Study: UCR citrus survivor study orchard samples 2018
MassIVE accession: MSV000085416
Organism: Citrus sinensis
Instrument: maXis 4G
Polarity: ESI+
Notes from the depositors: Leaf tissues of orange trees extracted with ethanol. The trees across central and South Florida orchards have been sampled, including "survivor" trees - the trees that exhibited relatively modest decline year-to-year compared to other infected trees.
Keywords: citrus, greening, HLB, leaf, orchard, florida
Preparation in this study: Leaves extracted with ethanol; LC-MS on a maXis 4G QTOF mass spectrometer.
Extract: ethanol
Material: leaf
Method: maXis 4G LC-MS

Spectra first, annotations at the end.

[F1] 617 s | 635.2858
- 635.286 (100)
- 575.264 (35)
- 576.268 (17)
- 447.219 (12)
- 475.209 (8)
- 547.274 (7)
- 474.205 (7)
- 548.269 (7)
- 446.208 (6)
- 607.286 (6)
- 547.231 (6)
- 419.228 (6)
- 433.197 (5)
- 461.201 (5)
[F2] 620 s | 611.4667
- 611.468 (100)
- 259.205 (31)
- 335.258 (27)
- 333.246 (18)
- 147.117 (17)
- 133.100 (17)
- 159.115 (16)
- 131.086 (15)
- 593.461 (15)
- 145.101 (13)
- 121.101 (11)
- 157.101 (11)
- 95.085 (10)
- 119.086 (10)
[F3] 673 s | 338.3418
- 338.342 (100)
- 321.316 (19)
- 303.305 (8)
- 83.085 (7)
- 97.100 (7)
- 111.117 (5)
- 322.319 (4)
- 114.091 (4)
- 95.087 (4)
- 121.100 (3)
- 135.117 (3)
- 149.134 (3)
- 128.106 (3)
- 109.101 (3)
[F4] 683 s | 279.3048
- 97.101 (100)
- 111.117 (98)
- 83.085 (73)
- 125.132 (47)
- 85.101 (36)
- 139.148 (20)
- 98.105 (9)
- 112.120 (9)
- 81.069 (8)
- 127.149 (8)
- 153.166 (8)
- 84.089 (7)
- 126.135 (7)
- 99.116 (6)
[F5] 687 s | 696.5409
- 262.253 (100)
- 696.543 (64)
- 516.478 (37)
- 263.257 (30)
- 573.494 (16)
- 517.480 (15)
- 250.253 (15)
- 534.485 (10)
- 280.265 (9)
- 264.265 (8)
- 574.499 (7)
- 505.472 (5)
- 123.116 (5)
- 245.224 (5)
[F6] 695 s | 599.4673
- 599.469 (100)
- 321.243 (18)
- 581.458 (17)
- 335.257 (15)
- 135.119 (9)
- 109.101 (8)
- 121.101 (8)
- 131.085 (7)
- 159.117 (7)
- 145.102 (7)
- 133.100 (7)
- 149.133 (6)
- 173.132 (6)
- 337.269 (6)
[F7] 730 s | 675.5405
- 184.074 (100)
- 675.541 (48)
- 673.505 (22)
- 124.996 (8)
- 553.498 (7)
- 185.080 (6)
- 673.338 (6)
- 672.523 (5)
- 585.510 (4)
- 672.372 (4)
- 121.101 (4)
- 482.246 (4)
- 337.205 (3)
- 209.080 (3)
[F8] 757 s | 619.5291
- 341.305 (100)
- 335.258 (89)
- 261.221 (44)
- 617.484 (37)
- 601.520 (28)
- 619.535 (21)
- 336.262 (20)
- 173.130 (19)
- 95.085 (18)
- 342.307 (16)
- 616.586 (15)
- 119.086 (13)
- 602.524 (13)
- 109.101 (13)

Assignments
F1 (635.2858): Likely formula C37H38N4O6 ([M+H]+, ion C37H39N4O6+). (p = 0.91).
Annotated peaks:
- 419.228 C21H31N4O5+
- 446.208 C26H28N3O4+ (loss of C11H11NO2)
- 447.219 C29H27N4O+ (loss of C8H12O5)
- 461.201 C34H25N2+ (loss of C3H14N2O6)
- 547.274 C36H37NO4+•
- 575.264 C35H35N4O4+ (loss of C2H4O2)
- 635.286 C37H39N4O6+ precursor
F2 (611.4667): Composition C39H63O5+; not identified further. (p = 0.99).
Annotated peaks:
- 95.085 C7H11+
- 119.086 C9H11+
- 121.101 C9H13+
- 131.086 C10H11+
- 133.100 C10H13+
- 145.101 C11H13+
- 147.117 C11H15+
- 157.101 C12H13+
- 259.205 C18H27O+
- 335.258 C21H35O3+
- 611.468 C39H63O5+ precursor
F3 (338.3418): Composition C22H44NO+; not identified further. Class: Fatty Acyls.
Annotated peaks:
- 83.085 C6H11+
- 109.101 C8H13+
- 111.117 C8H15+
- 114.091 C6H12NO+
- 121.100 C9H13+
- 128.106 C7H14NO+
- 135.117 C10H15+
- 303.305 C22H39+ (loss of H2O + NH3)
- 321.316 C22H41O+ (loss of NH3)
- 338.342 C22H44NO+ precursor
F4 (279.3048): Composition C20H39+; not identified further.
Annotated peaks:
- 83.085 C6H11+ (loss of C14H28)
- 85.101 C6H13+ (loss of C14H26)
- 97.101 C7H13+ (loss of C13H26)
- 99.116 C7H15+ (loss of C13H24)
- 111.117 C8H15+ (loss of C12H24)
- 125.132 C9H17+ (loss of C11H22)
- 127.149 C9H19+ (loss of C11H20)
- 139.148 C10H19+ (loss of C10H20)
F5 (696.5409): Likely formula C40H73NO8 ([M+H]+, ion C40H74NO8+). Class: Sphingolipids. (p = 0.95).
Annotated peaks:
- 250.253 C17H32N+
- 262.253 C18H32N+
- 516.478 C34H62NO2+ (loss of C6H12O6)
- 696.543 C40H74NO8+ precursor
F6 (599.4673): Composition C38H63O5+; not identified further.
Annotated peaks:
- 109.101 C8H13+
- 121.101 C9H13+
- 131.085 C10H11+
- 133.100 C10H13+
- 145.102 C11H13+
- 149.133 C11H17+
- 159.117 C12H15+
- 173.132 C13H17+
- 321.243 C20H33O3+
- 335.257 C21H35O3+
- 581.458 C38H61O4+ (loss of H2O)
- 599.469 C38H63O5+ precursor
F7 (675.5405): Level 3: SM 32:1;O2 | C37H75N2O6P | [M+H]+.
Annotated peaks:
- 184.074 C5H15NO4P+
- 675.541 C37H76N2O6P+ precursor
F8 (619.5291): Likely formula C39H70O5 ([M+H]+, ion C39H71O5+).
Annotated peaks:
- 95.085 C7H11+
- 109.101 C8H13+
- 119.086 C9H11+
- 261.221 C18H29O+
- 335.258 C21H35O3+
- 341.305 C21H41O3+
- 601.520 C39H69O4+ (loss of H2O)
- 619.535 C39H71O5+ precursor
